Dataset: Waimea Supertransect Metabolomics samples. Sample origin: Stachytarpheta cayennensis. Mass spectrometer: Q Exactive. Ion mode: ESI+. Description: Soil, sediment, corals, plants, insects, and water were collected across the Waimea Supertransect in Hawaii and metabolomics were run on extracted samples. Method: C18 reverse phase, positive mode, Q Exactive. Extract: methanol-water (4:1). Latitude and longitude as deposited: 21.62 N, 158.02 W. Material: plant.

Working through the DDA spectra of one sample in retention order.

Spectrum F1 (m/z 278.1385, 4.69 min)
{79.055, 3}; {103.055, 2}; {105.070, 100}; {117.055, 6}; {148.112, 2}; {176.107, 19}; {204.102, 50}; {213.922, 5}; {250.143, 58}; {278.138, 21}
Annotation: The ion is C15H20NO4+. Class: Carboxylic acids and derivatives. (p = 0.98).
Peak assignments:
m/z 105.070 C8H9+
m/z 117.055 C5H9O3+
m/z 176.107 C11H14NO+
m/z 204.102 C12H14NO2+ (C3H6O2 lost)
m/z 250.143 C14H20NO3+ (CO lost)
m/z 278.138 C15H20NO4+ precursor

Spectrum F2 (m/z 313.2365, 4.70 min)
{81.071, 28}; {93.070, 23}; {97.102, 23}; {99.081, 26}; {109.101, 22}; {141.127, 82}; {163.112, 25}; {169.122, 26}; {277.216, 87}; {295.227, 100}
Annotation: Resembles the [M+H]+ spectrum of FA 18:2;O (m/z 297.2424); the precursor differs by +O. So [M+H]+ of C18H32O4. The formula is firmer than the structure.
Peak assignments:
m/z 81.071 C6H9+
m/z 93.070 C7H9+
m/z 97.102 C7H13+
m/z 99.081 C6H11O+
m/z 109.101 C8H13+
m/z 163.112 C11H15O+
m/z 169.122 C10H17O2+
m/z 277.216 C18H29O2+ (2 H2O lost)
m/z 295.227 C18H31O3+ (H2O lost)

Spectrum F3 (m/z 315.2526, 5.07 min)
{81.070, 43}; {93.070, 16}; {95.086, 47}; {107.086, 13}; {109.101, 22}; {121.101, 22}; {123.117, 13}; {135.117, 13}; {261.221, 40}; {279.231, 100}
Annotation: Ion C18H35O4+, likely [M+H]+ of C18H34O4; structure open. (p = 0.81).
Structure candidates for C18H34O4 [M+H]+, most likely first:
18-hydroxy-(9,10)-epoxy-octadecanoate, O=C(O)CCCCCCCC1OC1CCCCCCCCO: 10%
something else: 90%
Peak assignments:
m/z 81.070 C6H9+
m/z 93.070 C7H9+
m/z 95.086 C7H11+
m/z 107.086 C8H11+
m/z 109.101 C8H13+
m/z 121.101 C9H13+
m/z 123.117 C9H15+
m/z 135.117 C10H15+
m/z 261.221 C18H29O+ (3 H2O lost)
m/z 279.231 C18H31O2+ (2 H2O lost)

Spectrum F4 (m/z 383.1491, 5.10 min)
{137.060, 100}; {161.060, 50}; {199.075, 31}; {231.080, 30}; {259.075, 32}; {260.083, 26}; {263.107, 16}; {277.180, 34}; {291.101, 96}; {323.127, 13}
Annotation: The ion is C22H23O6+. (p = 1.00).
Peak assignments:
m/z 137.060 C8H9O2+
m/z 161.060 C10H9O2+
m/z 199.075 C13H11O2+
m/z 260.083 C18H12O2+•
m/z 263.107 C18H15O2+
m/z 291.101 C19H15O3+ (C3H8O3 lost)
m/z 323.127 C20H19O4+ (C2H4O2 lost)

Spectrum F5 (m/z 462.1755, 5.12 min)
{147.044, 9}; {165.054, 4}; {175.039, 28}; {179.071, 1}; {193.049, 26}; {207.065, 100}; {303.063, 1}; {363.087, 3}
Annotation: Tentative composition C23H28NO9+. (p = 0.80).
Peak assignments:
m/z 147.044 C9H7O2+
m/z 165.054 C9H9O3+
m/z 175.039 C10H7O3+
m/z 193.049 C10H9O4+
m/z 207.065 C11H11O4+
